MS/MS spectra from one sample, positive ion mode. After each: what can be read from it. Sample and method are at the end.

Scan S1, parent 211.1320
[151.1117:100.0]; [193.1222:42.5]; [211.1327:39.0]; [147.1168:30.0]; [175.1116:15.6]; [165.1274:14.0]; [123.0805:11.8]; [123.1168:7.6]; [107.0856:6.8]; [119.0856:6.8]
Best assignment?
Ion formula C12H19O3+; adduct and structure open. Estimated probability 0.92. Retention 262 s.
Assigned peaks: 107.0856 C8H11+ (loss of C4H8O3); 119.0856 C9H11+ (loss of C3H8O3); 123.0805 C8H11O+ (loss of C4H8O2); 123.1168 C9H15+ (loss of C3H4O3); 147.1168 C11H15+ (loss of CH2O2 + H2O); 151.1117 C10H15O+ (loss of C2H4O2); 165.1274 C11H17O+ (loss of CH2O2); 175.1116 C12H15O+ (loss of 2 H2O); 193.1222 C12H17O2+ (loss of H2O); 211.1327 C12H19O3+ (precursor)

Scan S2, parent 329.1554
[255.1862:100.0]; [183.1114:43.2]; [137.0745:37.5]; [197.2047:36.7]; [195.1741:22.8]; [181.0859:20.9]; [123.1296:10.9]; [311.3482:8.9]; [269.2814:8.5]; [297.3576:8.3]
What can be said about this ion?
No annotation. Retention 265 s.

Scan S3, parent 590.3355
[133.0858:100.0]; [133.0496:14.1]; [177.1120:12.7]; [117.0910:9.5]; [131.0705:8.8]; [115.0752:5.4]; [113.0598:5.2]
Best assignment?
C25H52NO14+; most likely C25H48O14 as [M+NH4]+. No structure assigned. Estimated probability 0.93. Retention 279 s.
Structure candidates, most likely first: C=COCCOCCOCCOCCOCCOCCOCCOCCOCCOCCOCCOC(=O)O as [M+NH4]+ (in silico) 0.07; NCCOCCOCCOCCOCCOCCOCCOCCOCCOCCOCCOCCOC(=O)O as [M+H]+ 0.06; C=COC(=O)OCCOCCOCCOCCOCCOCCOCCOCCOCCOCCOCCO as [M+NH4]+ (in silico) 0.04; something else 0.83
Assigned peaks: 113.0598 C6H9O2+; 115.0752 C6H11O2+; 117.0910 C6H13O2+; 131.0705 C6H11O3+; 133.0496 C5H9O4+; 133.0858 C6H13O3+; 177.1120 C8H17O4+

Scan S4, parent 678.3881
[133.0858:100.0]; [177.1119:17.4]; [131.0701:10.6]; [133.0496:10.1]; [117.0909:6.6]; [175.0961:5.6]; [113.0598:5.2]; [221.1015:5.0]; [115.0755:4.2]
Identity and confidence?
C29H60NO16+; most likely C29H56O16 as [M+NH4]+. No structure assigned. Estimated probability 0.92. Retention 281 s.
Structure candidates for C29H56O16 [M+NH4]+, most likely first: C=COCCOCCOCCOCCOCCOCCOCCOCCOCCOCCOCCOCCOCCOC(=O)O (in silico) 0.07; CC(C)(C)OC(=O)COCCOCCOCCOCCOCCOCCOCCOCCOCCOCCOCCOC(=O)O (in silico) 0.05; something else 0.88
Assigned peaks: 113.0598 C6H9O2+; 115.0755 C6H11O2+; 117.0909 C6H13O2+; 131.0701 C6H11O3+; 133.0496 C5H9O4+; 133.0858 C6H13O3+; 175.0961 C8H15O4+; 177.1119 C8H17O4+; 221.1015 C9H17O6+

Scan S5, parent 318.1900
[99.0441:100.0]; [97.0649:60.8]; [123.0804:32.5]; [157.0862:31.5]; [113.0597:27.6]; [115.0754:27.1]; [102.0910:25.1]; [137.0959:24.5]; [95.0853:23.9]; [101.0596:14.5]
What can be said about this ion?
Ion formula C15H28NO6+; adduct and structure open. Estimated probability 0.98. Retention 286 s.
Assigned peaks: 95.0853 C7H11+; 97.0649 C6H9O+; 99.0441 C5H7O2+; 101.0596 C5H9O2+; 113.0597 C6H9O2+; 115.0754 C6H11O2+; 123.0804 C8H11O+ (loss of C7H17NO5); 137.0959 C9H13O+ (loss of C6H15NO5); 157.0862 C8H13O3+ (loss of C7H15NO3)

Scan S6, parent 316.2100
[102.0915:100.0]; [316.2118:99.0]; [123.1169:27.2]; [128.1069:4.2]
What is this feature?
C16H30NO5+; most likely C16H29NO5 as [M+H]+. No structure assigned. Estimated probability 0.91. Retention 286 s.
Structure candidates for C16H29NO5 [M+H]+, most likely first: COC(=O)CCC(=O)OCCN1C(C)(C)CC(O)CC1(C)C 0.11; CC1(C)CC(OC(=O)CCCC(=O)O)CC(C)(C)N1CCO (in silico) 0.03; COC(=O)CCC(=O)OC1CC(C)(C)N(CCO)C(C)(C)C1 (in silico) 0.03; something else 0.83
Assigned peaks: 102.0915 C5H12NO+; 123.1169 C9H15+ (loss of C7H15NO5); 128.1069 C7H14NO+ (loss of C9H16O4); 316.2118 C16H30NO5+ (precursor)

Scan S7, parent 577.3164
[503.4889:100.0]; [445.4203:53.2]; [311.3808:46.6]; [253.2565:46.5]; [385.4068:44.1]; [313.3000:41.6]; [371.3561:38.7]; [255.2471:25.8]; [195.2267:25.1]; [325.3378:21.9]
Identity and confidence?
Unknown. Retention 289 s.

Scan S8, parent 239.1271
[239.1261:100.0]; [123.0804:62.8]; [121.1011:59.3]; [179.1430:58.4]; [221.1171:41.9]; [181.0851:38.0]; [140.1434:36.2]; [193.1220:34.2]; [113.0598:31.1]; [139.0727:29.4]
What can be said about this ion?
Ion formula C13H19O4+; adduct and structure open. Estimated probability 0.99. Retention 292 s.
Assigned peaks: 113.0598 C6H9O2+ (loss of C7H10O2); 121.1011 C9H13+ (loss of C4H6O4); 123.0804 C8H11O+ (loss of C5H8O3); 181.0851 C10H13O3+ (loss of C3H6O); 193.1220 C12H17O2+ (loss of CH2O2); 221.1171 C13H17O3+ (loss of H2O); 239.1261 C13H19O4+ (precursor)

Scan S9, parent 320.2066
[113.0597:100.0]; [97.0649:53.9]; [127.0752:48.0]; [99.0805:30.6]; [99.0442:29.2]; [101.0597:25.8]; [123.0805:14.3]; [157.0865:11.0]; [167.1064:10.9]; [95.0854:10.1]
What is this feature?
C15H30NO6+; most likely C15H26O6 as [M+NH4]+. No structure assigned. Estimated probability 0.95. Retention 318 s.
Structure candidates for C15H26O6 [M+NH4]+, most likely first: CC1(C)OCC(C2OC(C)(C)OC2C2COC(C)(C)O2)O1 0.12; something else 0.88
Assigned peaks: 95.0854 C7H11+; 97.0649 C6H9O+; 99.0442 C5H7O2+; 99.0805 C6H11O+; 101.0597 C5H9O2+; 113.0597 C6H9O2+; 123.0805 C8H11O+ (loss of C7H19NO5); 127.0752 C7H11O2+ (loss of C8H19NO4); 157.0865 C8H13O3+ (loss of C7H17NO3); 167.1064 C10H15O2+ (loss of C5H15NO4)

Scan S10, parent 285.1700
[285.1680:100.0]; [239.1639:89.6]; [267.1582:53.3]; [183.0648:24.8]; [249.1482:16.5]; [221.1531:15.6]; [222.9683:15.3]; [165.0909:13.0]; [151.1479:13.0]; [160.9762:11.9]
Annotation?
Tentative composition C15H25O5+. This ion alone may not settle the call. Estimated probability 0.79. Retention 331 s.
Assigned peaks: 151.1479 C11H19+ (loss of C4H6O5); 165.0909 C10H13O2+ (loss of C5H12O3); 183.0648 C9H11O4+ (loss of C6H14O); 221.1531 C14H21O2+ (loss of CH2O2 + H2O); 239.1639 C14H23O3+ (loss of CH2O2); 249.1482 C15H21O3+ (loss of 2 H2O); 267.1582 C15H23O4+ (loss of H2O); 285.1680 C15H25O5+ (precursor)

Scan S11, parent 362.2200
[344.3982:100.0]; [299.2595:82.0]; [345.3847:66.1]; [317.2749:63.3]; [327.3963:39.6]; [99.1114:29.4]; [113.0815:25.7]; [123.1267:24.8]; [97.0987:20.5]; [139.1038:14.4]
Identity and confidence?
No annotation. Retention 335 s.

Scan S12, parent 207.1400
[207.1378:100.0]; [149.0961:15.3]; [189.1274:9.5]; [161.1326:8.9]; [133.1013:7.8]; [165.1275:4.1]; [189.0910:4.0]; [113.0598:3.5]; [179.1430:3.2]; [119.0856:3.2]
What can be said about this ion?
Ion formula C13H19O2+; adduct and structure open. Estimated probability 0.92. Retention 335 s.
Assigned peaks: 113.0598 C6H9O2+ (loss of C7H10); 119.0856 C9H11+ (loss of C4H8O2); 133.1013 C10H13+ (loss of C3H6O2); 149.0961 C10H13O+ (loss of C3H6O); 161.1326 C12H17+ (loss of CH2O2); 165.1275 C11H17O+ (loss of C2H2O); 179.1430 C12H19O+ (loss of CO); 189.1274 C13H17O+ (loss of H2O); 207.1378 C13H19O2+ (precursor)

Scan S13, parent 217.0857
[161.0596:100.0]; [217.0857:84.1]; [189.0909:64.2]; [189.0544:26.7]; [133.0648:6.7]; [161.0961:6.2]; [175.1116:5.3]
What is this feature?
Ion formula C13H13O3+; adduct and structure open. Estimated probability 1.00. Retention 346 s.
Assigned peaks: 133.0648 C9H9O+ (loss of C4H4O2); 161.0596 C10H9O2+ (loss of C3H4O); 161.0961 C11H13O+ (loss of C2O2); 189.0544 C11H9O3+ (loss of C2H4); 189.0909 C12H13O2+ (loss of CO); 217.0857 C13H13O3+ (precursor)

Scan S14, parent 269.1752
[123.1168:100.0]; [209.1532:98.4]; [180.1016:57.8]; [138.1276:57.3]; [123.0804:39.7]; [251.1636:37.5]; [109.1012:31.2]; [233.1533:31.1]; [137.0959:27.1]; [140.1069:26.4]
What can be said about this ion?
Ion formula C15H25O4+; adduct and structure open. Estimated probability 0.99. Retention 357 s.
Assigned peaks: 109.1012 C8H13+ (loss of C7H12O4); 123.0804 C8H11O+ (loss of C7H14O3); 123.1168 C9H15+ (loss of C6H10O4); 137.0959 C9H13O+ (loss of C6H12O3); 209.1532 C13H21O2+ (loss of C2H4O2); 233.1533 C15H21O2+ (loss of 2 H2O); 251.1636 C15H23O3+ (loss of H2O)

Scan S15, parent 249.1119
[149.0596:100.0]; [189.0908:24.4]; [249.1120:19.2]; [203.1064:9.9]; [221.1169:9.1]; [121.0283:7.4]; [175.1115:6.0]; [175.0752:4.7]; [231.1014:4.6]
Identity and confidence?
Ion formula C14H17O4+; adduct and structure open. Estimated probability 1.00. Retention 361 s.
Assigned peaks: 121.0283 C7H5O2+ (loss of C7H12O2); 149.0596 C9H9O2+ (loss of C5H8O2); 175.0752 C11H11O2+ (loss of C3H6O2); 175.1115 C12H15O+ (loss of C2H2O3); 189.0908 C12H13O2+ (loss of C2H4O2); 203.1064 C13H15O2+ (loss of CH2O2); 221.1169 C13H17O3+ (loss of CO); 231.1014 C14H15O3+ (loss of H2O); 249.1120 C14H17O4+ (precursor)

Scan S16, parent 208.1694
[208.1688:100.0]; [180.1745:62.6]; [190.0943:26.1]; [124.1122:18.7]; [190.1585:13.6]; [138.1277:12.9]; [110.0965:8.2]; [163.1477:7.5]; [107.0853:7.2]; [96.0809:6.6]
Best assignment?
Ion formula C13H22NO+; adduct and structure open. Estimated probability 0.93. Retention 398 s.
Assigned peaks: 96.0809 C6H10N+ (loss of C7H12O); 107.0853 C8H11+ (loss of C5H11NO); 110.0965 C7H12N+ (loss of C6H10O); 124.1122 C8H14N+ (loss of C5H8O); 138.1277 C9H16N+ (loss of C4H6O); 163.1477 C12H19+ (loss of CH3NO); 180.1745 C12H22N+ (loss of CO); 190.1585 C13H20N+ (loss of H2O); 208.1688 C13H22NO+ (precursor)

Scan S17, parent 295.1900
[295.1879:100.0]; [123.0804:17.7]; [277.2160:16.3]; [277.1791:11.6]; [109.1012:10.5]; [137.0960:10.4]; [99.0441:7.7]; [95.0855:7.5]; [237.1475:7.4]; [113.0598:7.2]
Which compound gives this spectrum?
Ion formula C17H27O4+; adduct and structure open. Estimated probability 0.98. Retention 403 s.
Assigned peaks: 95.0855 C7H11+; 99.0441 C5H7O2+ (loss of C12H20O2); 109.1012 C8H13+ (loss of C9H14O4); 113.0598 C6H9O2+ (loss of C11H18O2); 123.0804 C8H11O+ (loss of C9H16O3); 137.0960 C9H13O+ (loss of C8H14O3); 237.1475 C14H21O3+ (loss of C3H6O); 277.1791 C17H25O3+ (loss of H2O); 295.1879 C17H27O4+ (precursor)

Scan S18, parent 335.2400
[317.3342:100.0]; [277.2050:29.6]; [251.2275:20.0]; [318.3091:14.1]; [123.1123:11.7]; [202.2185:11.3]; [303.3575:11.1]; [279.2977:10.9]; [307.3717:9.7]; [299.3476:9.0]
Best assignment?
Unknown. Retention 406 s.

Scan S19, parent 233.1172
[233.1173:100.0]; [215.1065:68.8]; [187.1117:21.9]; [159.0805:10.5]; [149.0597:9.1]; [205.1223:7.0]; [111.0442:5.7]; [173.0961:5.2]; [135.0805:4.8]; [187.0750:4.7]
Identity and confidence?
Ion formula C14H17O3+; adduct and structure open. Estimated probability 0.99. Retention 414 s.
Assigned peaks: 111.0442 C6H7O2+ (loss of C8H10O); 135.0805 C9H11O+ (loss of C5H6O2); 149.0597 C9H9O2+ (loss of C5H8O); 159.0805 C11H11O+ (loss of C3H6O2); 173.0961 C12H13O+ (loss of C2H4O2); 187.0750 C12H11O2+ (loss of C2H6O); 187.1117 C13H15O+ (loss of CH2O2); 205.1223 C13H17O2+ (loss of CO); 215.1065 C14H15O2+ (loss of H2O); 233.1173 C14H17O3+ (precursor)

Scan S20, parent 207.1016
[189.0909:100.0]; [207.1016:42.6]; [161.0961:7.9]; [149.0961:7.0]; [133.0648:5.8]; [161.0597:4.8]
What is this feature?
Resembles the [M+H]+ spectrum of 1-acetyl-2,4-dimethoxybenzene (COc1ccc(C(C)=O)c(OC)c1, m/z 181.0859); the precursor differs by +C2H2. So [M+H]+ of C12H14O3. The scaffold is a hypothesis. Retention 423 s.
Assigned peaks: 133.0648 C9H9O+ (loss of C3H6O2); 161.0961 C11H13O+ (loss of CH2O2); 189.0909 C12H13O2+ (loss of H2O); 207.1016 C12H15O3+ (precursor)

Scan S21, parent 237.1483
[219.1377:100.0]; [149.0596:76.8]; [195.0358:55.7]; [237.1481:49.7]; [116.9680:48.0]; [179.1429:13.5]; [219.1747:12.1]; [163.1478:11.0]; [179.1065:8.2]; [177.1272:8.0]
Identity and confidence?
C14H21O3+; most likely C14H20O3 as [M+H]+. No structure assigned. Class: Organooxygen compounds. Estimated probability 0.97. Retention 426 s.
Assigned peaks: 149.0596 C9H9O2+ (loss of C5H12O); 163.1478 C12H19+ (loss of C2H2O3); 177.1272 C12H17O+ (loss of C2H4O2); 179.1065 C11H15O2+ (loss of C3H6O); 179.1429 C12H19O+ (loss of C2H2O2); 219.1377 C14H19O2+ (loss of H2O); 237.1481 C14H21O3+ (precursor)

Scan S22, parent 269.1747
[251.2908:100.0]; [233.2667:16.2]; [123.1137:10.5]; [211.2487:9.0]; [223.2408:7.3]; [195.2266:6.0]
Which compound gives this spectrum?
Not annotated. Retention 430 s.

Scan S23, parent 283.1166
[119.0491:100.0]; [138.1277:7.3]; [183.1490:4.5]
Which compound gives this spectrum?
C14H19O6+; most likely C14H18O6 as [M+H]+. No structure assigned. Class: Benzene and substituted derivatives. Estimated probability 0.97. Retention 444 s.
Assigned peaks: 119.0491 C8H7O+ (loss of C6H12O5)

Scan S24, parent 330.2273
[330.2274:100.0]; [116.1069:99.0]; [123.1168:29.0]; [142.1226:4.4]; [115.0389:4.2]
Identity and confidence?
C17H32NO5+; most likely C17H31NO5 as [M+H]+. No structure assigned. Class: Fatty Acyls. Estimated probability 0.96. Retention 454 s.
Structure candidates for C17H31NO5 [M+H]+, most likely first: COCCN1C(C)(C)CC(OC(=O)CCCC(=O)O)CC1(C)C (in silico) 0.09; COCCN1C(C)(C)CC(OC(=O)CCC(=O)OC)CC1(C)C (in silico) 0.06; something else 0.85
Assigned peaks: 115.0389 C5H7O3+; 116.1069 C6H14NO+; 123.1168 C9H15+; 142.1226 C8H16NO+ (loss of C9H16O4); 330.2274 C17H32NO5+ (precursor)

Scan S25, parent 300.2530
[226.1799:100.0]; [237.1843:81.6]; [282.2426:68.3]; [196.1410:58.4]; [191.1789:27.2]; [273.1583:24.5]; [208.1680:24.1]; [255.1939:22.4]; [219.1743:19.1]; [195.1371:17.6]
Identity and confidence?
C17H34NO3+; most likely C17H33NO3 as [M+H]+. No structure assigned. Estimated probability 0.92. Retention 455 s.
Assigned peaks: 191.1789 C14H23+ (loss of C3H11NO3); 219.1743 C15H23O+ (loss of C2H11NO2); 226.1799 C13H24NO2+ (loss of C4H10O); 237.1843 C15H25O2+ (loss of C2H9NO); 255.1939 C15H27O3+ (loss of C2H7N); 282.2426 C17H32NO2+ (loss of H2O)

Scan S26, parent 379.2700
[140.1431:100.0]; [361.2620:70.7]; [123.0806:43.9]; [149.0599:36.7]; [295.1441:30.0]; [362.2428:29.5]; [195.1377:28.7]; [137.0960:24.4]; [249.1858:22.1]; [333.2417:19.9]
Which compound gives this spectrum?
Tentative composition C20H35N4O3+. Estimated probability 0.58. Retention 457 s.
Assigned peaks: 123.0806 C8H11O+; 137.0960 C9H13O+; 140.1431 C9H18N+; 149.0599 C9H9O2+; 195.1377 C12H19O2+ (loss of C8H16N4O); 249.1858 C16H25O2+ (loss of C4H10N4O); 333.2417 C19H31N3O2+•; 361.2620 C20H33N4O2+ (loss of H2O); 362.2428 C20H32N3O3+ (loss of NH3)

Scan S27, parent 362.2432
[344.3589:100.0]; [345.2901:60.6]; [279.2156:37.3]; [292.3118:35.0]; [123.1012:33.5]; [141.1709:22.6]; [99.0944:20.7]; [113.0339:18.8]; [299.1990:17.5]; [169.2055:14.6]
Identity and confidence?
Not annotated. Retention 459 s.

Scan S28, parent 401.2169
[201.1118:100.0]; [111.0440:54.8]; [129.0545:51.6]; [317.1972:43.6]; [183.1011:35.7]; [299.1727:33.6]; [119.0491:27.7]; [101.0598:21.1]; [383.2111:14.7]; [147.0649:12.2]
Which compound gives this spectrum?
Ion formula C20H33O8+; adduct and structure open. Class: Carboxylic acids and derivatives. Estimated probability 1.00. Retention 466 s.
Assigned peaks: 101.0598 C5H9O2+; 111.0440 C6H7O2+; 119.0491 C8H7O+; 129.0545 C6H9O3+; 147.0649 C6H11O4+; 183.1011 C10H15O3+; 201.1118 C10H17O4+; 317.1972 C16H29O6+ (loss of C4H4O2)

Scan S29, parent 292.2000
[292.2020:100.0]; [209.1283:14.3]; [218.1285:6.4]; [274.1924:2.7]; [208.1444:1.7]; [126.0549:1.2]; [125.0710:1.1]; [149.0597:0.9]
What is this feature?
C16H26N3O2+; most likely C16H25N3O2 as [M+H]+. No structure assigned. Class: Organonitrogen compounds. Estimated probability 0.97. Retention 473 s.
Assigned peaks: 125.0710 C6H9N2O+ (loss of C10H17NO); 126.0549 C6H8NO2+ (loss of C10H18N2); 149.0597 C9H9O2+ (loss of C7H17N3); 208.1444 C11H18N3O+ (loss of C5H8O); 209.1283 C11H17N2O2+ (loss of C5H9N); 218.1285 C12H16N3O+ (loss of C4H10O); 274.1924 C16H24N3O+ (loss of H2O); 292.2020 C16H26N3O2+ (precursor)

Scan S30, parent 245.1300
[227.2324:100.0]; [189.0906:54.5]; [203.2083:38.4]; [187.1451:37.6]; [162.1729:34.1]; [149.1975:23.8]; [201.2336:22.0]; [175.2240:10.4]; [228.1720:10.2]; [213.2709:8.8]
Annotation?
No confident match or formula. Retention 514 s.

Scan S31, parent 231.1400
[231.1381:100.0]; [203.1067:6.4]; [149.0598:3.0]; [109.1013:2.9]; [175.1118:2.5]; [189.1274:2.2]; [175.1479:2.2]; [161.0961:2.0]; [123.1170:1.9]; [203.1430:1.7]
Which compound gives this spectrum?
Ion formula C15H19O2+; adduct and structure open. Estimated probability 0.92. Retention 526 s.
Assigned peaks: 109.1013 C8H13+ (loss of C7H6O2); 123.1170 C9H15+ (loss of C6H4O2); 149.0598 C9H9O2+ (loss of C6H10); 161.0961 C11H13O+ (loss of C4H6O); 175.1118 C12H15O+ (loss of C3H4O); 175.1479 C13H19+ (loss of C2O2); 189.1274 C13H17O+ (loss of C2H2O); 203.1067 C13H15O2+ (loss of C2H4); 203.1430 C14H19O+ (loss of CO); 231.1381 C15H19O2+ (precursor)

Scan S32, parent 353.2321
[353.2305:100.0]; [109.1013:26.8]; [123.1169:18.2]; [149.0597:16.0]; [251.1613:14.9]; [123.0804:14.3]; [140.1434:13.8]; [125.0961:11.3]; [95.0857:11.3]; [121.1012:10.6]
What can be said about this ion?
Ion formula C20H33O5+; adduct and structure open. Estimated probability 0.97. Retention 531 s.
Assigned peaks: 95.0857 C7H11+; 109.1013 C8H13+; 121.1012 C9H13+; 123.0804 C8H11O+; 123.1169 C9H15+; 125.0961 C8H13O+; 149.0597 C9H9O2+; 353.2305 C20H33O5+ (precursor)

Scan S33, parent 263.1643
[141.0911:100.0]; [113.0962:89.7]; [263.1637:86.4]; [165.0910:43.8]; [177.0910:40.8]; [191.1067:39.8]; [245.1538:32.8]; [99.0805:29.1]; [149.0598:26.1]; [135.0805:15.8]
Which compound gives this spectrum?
C16H23O3+; most likely C16H22O3 as [M+H]+. No structure assigned. Estimated probability 0.95. Retention 540 s.
Assigned peaks: 99.0805 C6H11O+ (loss of C10H12O2); 113.0962 C7H13O+ (loss of C9H10O2); 135.0805 C9H11O+ (loss of C7H12O2); 141.0911 C8H13O2+ (loss of C8H10O); 149.0598 C9H9O2+ (loss of C7H14O); 165.0910 C10H13O2+ (loss of C6H10O); 177.0910 C11H13O2+ (loss of C5H10O); 191.1067 C12H15O2+ (loss of C4H8O); 245.1538 C16H21O2+ (loss of H2O); 263.1637 C16H23O3+ (precursor)

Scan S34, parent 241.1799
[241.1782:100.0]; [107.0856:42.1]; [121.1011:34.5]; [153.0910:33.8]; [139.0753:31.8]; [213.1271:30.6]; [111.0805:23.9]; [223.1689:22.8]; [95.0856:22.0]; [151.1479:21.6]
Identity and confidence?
Ion formula C14H25O3+; adduct and structure open. Estimated probability 1.00. Retention 543 s.
Assigned peaks: 95.0856 C7H11+ (loss of C7H14O3); 107.0856 C8H11+ (loss of C6H14O3); 111.0805 C7H11O+ (loss of C7H14O2); 121.1011 C9H13+ (loss of C5H12O3); 139.0753 C8H11O2+ (loss of C6H14O); 151.1479 C11H19+ (loss of C3H6O3); 153.0910 C9H13O2+ (loss of C5H12O); 223.1689 C14H23O2+ (loss of H2O); 241.1782 C14H25O3+ (precursor)

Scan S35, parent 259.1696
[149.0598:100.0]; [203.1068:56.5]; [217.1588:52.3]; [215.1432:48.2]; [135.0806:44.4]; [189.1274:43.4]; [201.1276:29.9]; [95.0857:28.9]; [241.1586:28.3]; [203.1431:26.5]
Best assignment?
Formula only (level 4): ion C17H23O2+; adduct uncertain. Retention 560 s.
Assigned peaks: 95.0857 C7H11+ (loss of C10H12O2); 135.0806 C9H11O+ (loss of C8H12O); 149.0598 C9H9O2+ (loss of C8H14); 189.1274 C13H17O+ (loss of C4H6O); 201.1276 C14H17O+ (loss of C3H6O); 203.1068 C13H15O2+ (loss of C4H8); 203.1431 C14H19O+ (loss of C3H4O); 215.1432 C15H19O+ (loss of C2H4O); 217.1588 C15H21O+ (loss of C2H2O); 241.1586 C17H21O+ (loss of H2O)

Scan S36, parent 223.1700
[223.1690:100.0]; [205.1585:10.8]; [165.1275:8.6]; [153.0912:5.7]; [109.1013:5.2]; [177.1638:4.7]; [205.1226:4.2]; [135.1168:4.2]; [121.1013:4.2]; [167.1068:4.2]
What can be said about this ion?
C14H23O2+; most likely C14H22O2 as [M+H]+. No structure assigned. Estimated probability 0.93. Retention 574 s.
Assigned peaks: 109.1013 C8H13+ (loss of C6H10O2); 121.1013 C9H13+ (loss of C5H10O2); 135.1168 C10H15+ (loss of C4H8O2); 153.0912 C9H13O2+ (loss of C5H10); 165.1275 C11H17O+ (loss of C3H6O); 167.1068 C10H15O2+ (loss of C4H8); 177.1638 C13H21+ (loss of CH2O2); 205.1585 C14H21O+ (loss of H2O); 223.1690 C14H23O2+ (precursor)

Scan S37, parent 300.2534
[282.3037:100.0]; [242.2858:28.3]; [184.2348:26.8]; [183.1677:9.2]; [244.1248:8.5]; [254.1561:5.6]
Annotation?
Not annotated. Retention 576 s.

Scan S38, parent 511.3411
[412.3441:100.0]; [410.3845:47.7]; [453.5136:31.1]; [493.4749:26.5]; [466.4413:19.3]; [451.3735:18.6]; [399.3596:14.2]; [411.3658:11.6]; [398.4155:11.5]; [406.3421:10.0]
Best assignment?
Unknown. Retention 589 s.

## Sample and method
Organism: Homo sapiens
Mass spectrometer: LTQ Orbitrap Velos
Sample: time: 24 h; treatment: icMERS-CoV infection; material: primary human airway epithelial cells; method: lipidomics LC-MS/MS positive mode, HSS T3 column, LTQ Orbitrap Velos
Data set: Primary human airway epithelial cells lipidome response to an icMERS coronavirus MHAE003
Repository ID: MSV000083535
